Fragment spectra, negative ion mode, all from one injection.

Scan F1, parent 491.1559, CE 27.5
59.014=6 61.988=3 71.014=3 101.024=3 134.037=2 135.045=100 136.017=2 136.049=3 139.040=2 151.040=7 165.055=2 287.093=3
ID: C24H27O11-; most likely C24H28O11 as [M-H]-. No structure assigned. Confidence 0.96.
Annotated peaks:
59.014 C2H3O2-
135.045 C8H7O2-
151.040 C8H7O3-

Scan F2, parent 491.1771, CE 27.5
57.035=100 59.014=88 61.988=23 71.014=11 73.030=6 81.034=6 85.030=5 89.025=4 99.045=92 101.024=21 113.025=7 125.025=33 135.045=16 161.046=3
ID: Composition C21H31O13-; not identified further. Confidence 0.97.
Annotated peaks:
57.035 C3H5O-
59.014 C2H3O2-
71.014 C3H3O2-
73.030 C3H5O2-
81.034 C5H5O-
85.030 C4H5O2-
89.025 C3H5O3-
99.045 C5H7O2-
101.024 C4H5O3-
113.025 C5H5O3-
125.025 C6H5O3-
135.045 C8H7O2-

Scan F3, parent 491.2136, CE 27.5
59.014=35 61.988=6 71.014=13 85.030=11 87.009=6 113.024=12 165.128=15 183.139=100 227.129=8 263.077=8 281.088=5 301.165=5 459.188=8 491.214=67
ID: Composition C22H35O12-; not identified further. Confidence 1.00.
Annotated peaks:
59.014 C2H3O2-
71.014 C3H3O2-
85.030 C4H5O2-
87.009 C3H3O3-
113.024 C5H5O3-
165.128 C11H17O-
183.139 C11H19O2-
227.129 C12H19O4-
263.077 C10H15O8-
281.088 C10H17O9-
459.188 C21H31O11- loss of CH4O
491.214 C22H35O12- (precursor)

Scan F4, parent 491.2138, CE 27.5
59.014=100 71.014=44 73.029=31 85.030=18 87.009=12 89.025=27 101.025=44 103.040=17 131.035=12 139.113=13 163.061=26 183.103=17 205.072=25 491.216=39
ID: C22H35O12-; most likely C22H36O12 as [M-H]-. No structure assigned. Confidence 0.98.
Annotated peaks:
59.014 C2H3O2-
71.014 C3H3O2-
73.029 C3H5O2-
85.030 C4H5O2-
87.009 C3H3O3-
89.025 C3H5O3-
101.025 C4H5O3-
103.040 C4H7O3-
131.035 C5H7O4-
139.113 C9H15O-
163.061 C6H11O5-
183.103 C10H15O3-
205.072 C8H13O6-
491.216 C22H35O12- (precursor)

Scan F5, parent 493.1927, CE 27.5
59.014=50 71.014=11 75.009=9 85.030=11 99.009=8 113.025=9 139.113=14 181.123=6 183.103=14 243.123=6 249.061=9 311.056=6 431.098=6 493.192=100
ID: C21H33O13-; most likely C21H34O13 as [M-H]-. No structure assigned. Confidence 0.97.
Annotated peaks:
59.014 C2H3O2-
71.014 C3H3O2-
75.009 C2H3O3-
85.030 C4H5O2-
99.009 C4H3O3-
113.025 C5H5O3-
139.113 C9H15O-
181.123 C11H17O2-
183.103 C10H15O3-
243.123 C12H19O5-
249.061 C9H13O8-
493.192 C21H33O13- (precursor)

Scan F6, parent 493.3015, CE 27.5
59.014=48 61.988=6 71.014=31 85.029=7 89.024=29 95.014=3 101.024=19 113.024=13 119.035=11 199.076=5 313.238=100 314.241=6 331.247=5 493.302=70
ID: C24H45O10-; most likely C24H46O10 as [M-H]-. No structure assigned. Confidence 0.96.
Annotated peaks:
59.014 C2H3O2-
71.014 C3H3O2-
85.029 C4H5O2-
89.024 C3H5O3-
101.024 C4H5O3-
113.024 C5H5O3-
119.035 C4H7O4-
199.076 C13H11O2-
313.238 C18H33O4-
493.302 C24H45O10- (precursor)

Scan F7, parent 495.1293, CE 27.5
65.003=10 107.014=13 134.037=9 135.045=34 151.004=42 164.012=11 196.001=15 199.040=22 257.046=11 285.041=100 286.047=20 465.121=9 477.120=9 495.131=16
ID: C26H23O10-; most likely C26H24O10 as [M-H]-. No structure assigned. Confidence 0.99.
Annotated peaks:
65.003 C4HO-
135.045 C8H7O2-
199.040 C12H7O3-
257.046 C14H9O5-
285.041 C15H9O6-
465.121 C25H21O9- loss of CH2O
477.120 C26H21O9- loss of H2O
495.131 C26H23O10- (precursor)
Chance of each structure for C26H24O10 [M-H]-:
COc1cc(C2Oc3cc(C4CC(=O)c5c(O)cc(O)cc5O4)ccc3OC2CO)cc(OC)c1O (in silico) 0.11
COc1cc(C2Oc3cc(C4CC(=O)c5c(O)cc(O)cc5O4)cc(OC)c3OC2CO)ccc1O 0.08
COc1cc(C2Oc3cc(C=CC(=O)c4c(O)cc(O)cc4O)cc(OC)c3OC2CO)ccc1O 0.06
not listed 0.75

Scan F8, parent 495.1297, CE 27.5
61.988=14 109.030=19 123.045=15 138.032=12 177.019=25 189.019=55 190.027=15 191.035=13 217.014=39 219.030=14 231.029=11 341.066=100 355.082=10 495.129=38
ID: Composition C26H23O10-; not identified further. Confidence 0.99.
Annotated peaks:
109.030 C6H5O2-
123.045 C7H7O2-
138.032 C7H6O3-•
177.019 C9H5O4-
190.027 C10H6O4-•
191.035 C10H7O4-
219.030 C11H7O5-
231.029 C12H7O5-
341.066 C18H13O7-
355.082 C19H15O7-
495.129 C26H23O10- (precursor)

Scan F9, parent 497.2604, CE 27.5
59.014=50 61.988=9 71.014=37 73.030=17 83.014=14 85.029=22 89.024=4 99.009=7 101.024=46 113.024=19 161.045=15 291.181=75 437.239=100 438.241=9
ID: C22H41O12-; most likely C20H38O10 as [M+CH3COO]-. No structure assigned. Likely class: Fatty Acyls. Confidence 0.76.
Annotated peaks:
59.014 C2H3O2-
71.014 C3H3O2-
73.030 C3H5O2-
83.014 C4H3O2-
85.029 C4H5O2-
89.024 C3H5O3-
99.009 C4H3O3-
101.024 C4H5O3-
113.024 C5H5O3-
161.045 C6H9O5-
291.181 C14H27O6-
437.239 C20H37O10- loss of C2H4O2
Chance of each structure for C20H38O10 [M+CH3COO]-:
CCCCCCCCOC1OC(COC2OC(C)C(O)C(O)C2O)C(O)C(O)C1O 0.09
CCC(CCOC1OC(COC2OC(C)C(O)C(O)C2O)C(O)C(O)C1O)C(C)C (in silico) 0.05
CCCCCCCCOC1OC(CO)C(O)C(OC2OC(C)C(O)C(O)C2O)C1O 0.04
CCCCCCCCOC1OC(CO)C(OC2OC(C)C(O)C(O)C2O)C(O)C1O 0.04
not listed 0.78

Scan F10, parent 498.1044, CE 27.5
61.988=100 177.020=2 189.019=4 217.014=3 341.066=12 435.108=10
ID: Formula only (level 4): ion C24H20NO11-; adduct uncertain.
Annotated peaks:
341.066 C18H13O7-

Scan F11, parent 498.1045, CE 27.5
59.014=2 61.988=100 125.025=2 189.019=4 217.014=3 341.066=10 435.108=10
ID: Formula only (level 4): ion C24H20NO11-; adduct uncertain.
Annotated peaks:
341.066 C18H13O7-

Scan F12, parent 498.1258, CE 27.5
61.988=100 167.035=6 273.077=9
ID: The ion is best explained as C21H24NO13-.
Annotated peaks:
167.035 C8H7O4-
273.077 C15H13O5-

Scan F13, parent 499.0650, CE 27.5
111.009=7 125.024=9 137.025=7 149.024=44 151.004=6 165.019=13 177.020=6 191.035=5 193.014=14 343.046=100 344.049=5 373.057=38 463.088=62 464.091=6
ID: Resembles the [M+Cl]- spectrum of Orientin (O=c1cc(-c2ccc(O)c(O)c2)oc2c(C3OC(CO)C(O)C(O)C3O)c(O)cc(O)c12, m/z 483.0700); the precursor differs by +O. So [M+Cl]- of C21H20O12. The scaffold is a hypothesis.
Annotated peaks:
125.024 C6H5O3-
137.025 C7H5O3-
149.024 C8H5O3-
165.019 C8H5O4-
177.020 C9H5O4-
191.035 C10H7O4-
193.014 C9H5O5-
343.046 C17H11O8-
373.057 C18H13O9-
463.088 C21H19O12- loss of HCl

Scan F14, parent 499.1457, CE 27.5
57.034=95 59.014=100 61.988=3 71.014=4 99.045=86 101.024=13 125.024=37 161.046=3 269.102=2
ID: C22H27O13-; most likely C22H28O13 as [M-H]-. No structure assigned. Confidence 0.97.
Annotated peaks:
57.034 C3H5O-
59.014 C2H3O2-
99.045 C5H7O2-
101.024 C4H5O3-
125.024 C6H5O3-

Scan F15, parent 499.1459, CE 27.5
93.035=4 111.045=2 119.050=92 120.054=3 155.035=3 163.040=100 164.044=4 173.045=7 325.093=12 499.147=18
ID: C22H27O13-; most likely C22H28O13 as [M-H]-. No structure assigned. Confidence 1.00.
Annotated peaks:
119.050 C8H7O-
163.040 C9H7O3-
173.045 C7H9O5-
325.093 C15H17O8-
499.147 C22H27O13- (precursor)

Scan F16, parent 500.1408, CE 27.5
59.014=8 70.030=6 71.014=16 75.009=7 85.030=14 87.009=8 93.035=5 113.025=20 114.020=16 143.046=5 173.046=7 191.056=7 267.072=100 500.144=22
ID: C21H26NO13-; most likely C21H27NO13 as [M-H]-. No structure assigned. Confidence 0.96.
Annotated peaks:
59.014 C2H3O2-
70.030 C3H4NO-
71.014 C3H3O2-
75.009 C2H3O3-
85.030 C4H5O2-
87.009 C3H3O3-
93.035 C6H5O-
113.025 C5H5O3-
114.020 C4H4NO3-
173.046 C7H9O5-
191.056 C7H11O6-
267.072 C9H15O9-
500.144 C21H26NO13- (precursor)

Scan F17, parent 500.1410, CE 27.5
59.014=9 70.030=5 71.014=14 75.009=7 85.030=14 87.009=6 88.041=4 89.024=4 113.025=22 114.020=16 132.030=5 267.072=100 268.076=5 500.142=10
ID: C21H26NO13-; most likely C21H27NO13 as [M-H]-. No structure assigned. Confidence 0.96.
Annotated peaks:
59.014 C2H3O2-
70.030 C3H4NO-
71.014 C3H3O2-
75.009 C2H3O3-
85.030 C4H5O2-
87.009 C3H3O3-
113.025 C5H5O3-
114.020 C4H4NO3-
132.030 C4H6NO4-
267.072 C9H15O9-
500.142 C21H26NO13- (precursor)

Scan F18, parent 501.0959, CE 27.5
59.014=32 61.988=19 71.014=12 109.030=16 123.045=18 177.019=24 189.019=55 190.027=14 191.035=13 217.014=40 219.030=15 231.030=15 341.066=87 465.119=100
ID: Composition C25H22ClO9-; not identified further. Confidence 1.00.
Annotated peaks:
59.014 C2H3O2-
71.014 C3H3O2-
109.030 C6H5O2-
123.045 C7H7O2-
177.019 C9H5O4-
190.027 C10H6O4-•
191.035 C10H7O4-
219.030 C11H7O5-
231.030 C12H7O5-
341.066 C18H13O7-
465.119 C25H21O9- loss of HCl

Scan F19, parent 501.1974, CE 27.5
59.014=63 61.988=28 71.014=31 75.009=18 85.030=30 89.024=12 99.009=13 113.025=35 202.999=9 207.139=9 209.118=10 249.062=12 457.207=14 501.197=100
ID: Composition C23H33O12-; not identified further. Confidence 1.00.
Annotated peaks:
59.014 C2H3O2-
71.014 C3H3O2-
75.009 C2H3O3-
85.030 C4H5O2-
89.024 C3H5O3-
99.009 C4H3O3-
113.025 C5H5O3-
207.139 C13H19O2-
209.118 C12H17O3-
249.062 C9H13O8-
457.207 C22H33O10- loss of CO2
501.197 C23H33O12- (precursor)

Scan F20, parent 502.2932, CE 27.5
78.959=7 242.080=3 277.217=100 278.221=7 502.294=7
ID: C25H45NO7P-; most likely C25H46NO7P as [M-H]-. No structure assigned. Confidence 0.99.
Annotated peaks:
78.959 O3P-
277.217 C18H29O2-
502.294 C25H45NO7P- (precursor)
Chance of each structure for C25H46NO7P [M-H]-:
CCC=CCC=CCC=CCCCCCCCC(=O)OCC(O)COP(=O)(O)OCCN(C)C 0.43
not listed 0.57

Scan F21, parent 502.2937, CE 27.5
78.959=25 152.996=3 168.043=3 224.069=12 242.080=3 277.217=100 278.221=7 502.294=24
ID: C25H45NO7P-; most likely C25H46NO7P as [M-H]-. No structure assigned. Confidence 0.99.
Annotated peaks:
78.959 O3P-
224.069 C7H15NO5P-
277.217 C18H29O2-
502.294 C25H45NO7P- (precursor)
Chance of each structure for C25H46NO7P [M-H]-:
CCC=CCC=CCC=CCCCCCCCC(=O)OCC(O)COP(=O)(O)OCCN(C)C 0.43
not listed 0.57

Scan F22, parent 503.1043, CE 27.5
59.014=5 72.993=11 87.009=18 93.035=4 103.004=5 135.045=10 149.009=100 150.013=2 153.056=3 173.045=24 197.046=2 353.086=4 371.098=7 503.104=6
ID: Best ion formula, uncertain: C20H23O15-. Confidence 0.81.
Annotated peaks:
59.014 C2H3O2-
72.993 C2HO3-
87.009 C3H3O3-
93.035 C6H5O-
103.004 C3H3O4-
135.045 C8H7O2-
149.009 C4H5O6-
173.045 C7H9O5-
371.098 C16H19O10-
503.104 C20H23O15- (precursor)

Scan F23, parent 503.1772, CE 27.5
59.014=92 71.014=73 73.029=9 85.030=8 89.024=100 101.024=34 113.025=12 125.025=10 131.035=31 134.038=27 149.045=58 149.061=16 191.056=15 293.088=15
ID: Composition C22H31O13-; not identified further. Confidence 1.00.
Annotated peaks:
59.014 C2H3O2-
71.014 C3H3O2-
73.029 C3H5O2-
85.030 C4H5O2-
89.024 C3H5O3-
101.024 C4H5O3-
113.025 C5H5O3-
125.025 C6H5O3-
131.035 C5H7O4-
134.038 C8H6O2-•
149.045 C5H9O5-
149.061 C9H9O2-
191.056 C7H11O6-
293.088 C11H17O9-

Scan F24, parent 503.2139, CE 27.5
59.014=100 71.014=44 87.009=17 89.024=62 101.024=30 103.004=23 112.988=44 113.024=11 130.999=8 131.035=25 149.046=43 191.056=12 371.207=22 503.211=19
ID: Composition C23H35O12-; not identified further. Confidence 1.00.
Annotated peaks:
59.014 C2H3O2-
71.014 C3H3O2-
87.009 C3H3O3-
89.024 C3H5O3-
101.024 C4H5O3-
103.004 C3H3O4-
112.988 C4HO4-
113.024 C5H5O3-
130.999 C4H3O5-
131.035 C5H7O4-
149.046 C5H9O5-
191.056 C7H11O6-
371.207 C19H31O7-
503.211 C23H35O12- (precursor)

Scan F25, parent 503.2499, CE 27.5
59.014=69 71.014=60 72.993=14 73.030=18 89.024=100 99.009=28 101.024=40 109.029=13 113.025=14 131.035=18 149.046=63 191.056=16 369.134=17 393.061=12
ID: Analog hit: Geranyl 6-O-alpha-L-arabinofuranosyl-beta-D-glucopyranoside | CC(C)=CCCC(C)=CCOC1OC(COC2OC(CO)C(O)C2O)C(O)C(O)C1O | [M-H]- | delta +56.0262 | +C3H4O. Ion C24H39O11-, neutral C24H40O11. The formula is firmer than the structure.
Annotated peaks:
59.014 C2H3O2-
71.014 C3H3O2-
72.993 C2HO3-
73.030 C3H5O2-
89.024 C3H5O3-
99.009 C4H3O3-
101.024 C4H5O3-
113.025 C5H5O3-
131.035 C5H7O4-
149.046 C5H9O5-
191.056 C7H11O6-

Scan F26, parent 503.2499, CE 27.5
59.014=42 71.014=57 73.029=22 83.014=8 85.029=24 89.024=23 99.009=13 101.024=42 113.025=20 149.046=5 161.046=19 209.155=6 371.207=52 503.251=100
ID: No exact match. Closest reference: a known compound, CC1(C)C2CC=C(COC3OC(COC4OCC(O)(CO)C4O)C(O)C(O)C3O)C1C2 ([M-H]- 445.2079), shifted by +58.0419 (+C3H6O). Likely C24H40O11, observed as [M-H]-.
Annotated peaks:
59.014 C2H3O2-
71.014 C3H3O2-
73.029 C3H5O2-
83.014 C4H3O2-
85.029 C4H5O2-
89.024 C3H5O3-
99.009 C4H3O3-
101.024 C4H5O3-
113.025 C5H5O3-
149.046 C5H9O5-
161.046 C6H9O5-
209.155 C13H21O2-
371.207 C19H31O7-
503.251 C24H39O11- (precursor)

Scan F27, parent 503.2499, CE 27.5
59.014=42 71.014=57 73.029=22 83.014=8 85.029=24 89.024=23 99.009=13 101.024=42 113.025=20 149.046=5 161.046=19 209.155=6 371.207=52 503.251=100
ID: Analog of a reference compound (CC1(C)C2CC=C(COC3OC(COC4OCC(O)(CO)C4O)C(O)C(O)C3O)C1C2); mass difference +58.0419, +C3H6O. Ion C24H39O11-, neutral C24H40O11.
Annotated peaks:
59.014 C2H3O2-
71.014 C3H3O2-
73.029 C3H5O2-
83.014 C4H3O2-
85.029 C4H5O2-
89.024 C3H5O3-
99.009 C4H3O3-
101.024 C4H5O3-
113.025 C5H5O3-
149.046 C5H9O5-
161.046 C6H9O5-
209.155 C13H21O2-
371.207 C19H31O7-
503.251 C24H39O11- (precursor)

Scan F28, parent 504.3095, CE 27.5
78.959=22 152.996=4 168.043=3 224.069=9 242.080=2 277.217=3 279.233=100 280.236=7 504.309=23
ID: C25H47NO7P-; most likely C25H48NO7P as [M-H]-. No structure assigned. Confidence 0.99.
Annotated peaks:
78.959 O3P-
224.069 C7H15NO5P-
279.233 C18H31O2-
504.309 C25H47NO7P- (precursor)
Chance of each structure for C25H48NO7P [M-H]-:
CCCCCC=CCC=CCCCCCCCC(=O)OCC(O)COP(=O)(O)OCCN(C)C (in silico) 0.13
CCCCCC=CCC=CCCCCCCCC(=O)OC(CO)COP(=O)(O)OCCN(C)C 0.13
not listed 0.74

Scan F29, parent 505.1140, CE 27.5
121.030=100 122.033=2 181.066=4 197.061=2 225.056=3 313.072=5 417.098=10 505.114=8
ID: Best ion formula, uncertain: C27H21O10-. Confidence 0.66.
Annotated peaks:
121.030 C7H5O2-
313.072 C17H13O6-
417.098 C24H17O7- loss of C3H4O3
505.114 C27H21O10- (precursor)

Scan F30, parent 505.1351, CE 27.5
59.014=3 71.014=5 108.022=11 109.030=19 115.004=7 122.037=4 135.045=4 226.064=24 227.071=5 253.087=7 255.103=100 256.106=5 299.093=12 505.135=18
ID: C24H25O12-; most likely C24H26O12 as [M-H]-. No structure assigned. Confidence 0.98.
Annotated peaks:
71.014 C3H3O2-
108.022 C6H4O2-•
109.030 C6H5O2-
115.004 C4H3O4-
135.045 C8H7O2-
226.064 C14H10O3-•
227.071 C14H11O3-
253.087 C16H13O3-
255.103 C16H15O3-
299.093 C17H15O5-
505.135 C24H25O12- (precursor)

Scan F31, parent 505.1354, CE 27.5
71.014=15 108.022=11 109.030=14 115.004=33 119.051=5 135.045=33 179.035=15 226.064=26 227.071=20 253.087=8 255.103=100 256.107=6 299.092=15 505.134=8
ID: C24H25O12-; most likely C24H26O12 as [M-H]-. No structure assigned. Confidence 0.99.
Annotated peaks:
71.014 C3H3O2-
108.022 C6H4O2-•
109.030 C6H5O2-
115.004 C4H3O4-
119.051 C8H7O-
135.045 C8H7O2-
179.035 C9H7O4-
226.064 C14H10O3-•
227.071 C14H11O3-
253.087 C16H13O3-
255.103 C16H15O3-
299.092 C17H15O5-
505.134 C24H25O12- (precursor)

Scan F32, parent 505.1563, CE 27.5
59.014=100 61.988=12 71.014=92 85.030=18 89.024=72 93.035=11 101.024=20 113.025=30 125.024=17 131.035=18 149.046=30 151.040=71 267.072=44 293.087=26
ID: Composition C21H29O14-; not identified further. Confidence 1.00.
Annotated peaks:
59.014 C2H3O2-
71.014 C3H3O2-
85.030 C4H5O2-
89.024 C3H5O3-
93.035 C6H5O-
101.024 C4H5O3-
113.025 C5H5O3-
125.024 C6H5O3-
131.035 C5H7O4-
149.046 C5H9O5-
151.040 C8H7O3-
267.072 C9H15O9-
293.087 C11H17O9-

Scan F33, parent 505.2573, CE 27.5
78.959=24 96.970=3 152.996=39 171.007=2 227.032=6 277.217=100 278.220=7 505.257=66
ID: LPG 18:3, C24H43O9P, [M-H]-; lysophosphatidylglycerol by its class-specific fragments.
Annotated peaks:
78.959 O3P-
152.996 C3H6O5P-
227.032 C6H12O7P-
277.217 C18H29O2-
505.257 C24H42O9P- (precursor)

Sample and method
Study organism: Tamarindus indica
Mass spectrometer: Q Exactive
Dataset: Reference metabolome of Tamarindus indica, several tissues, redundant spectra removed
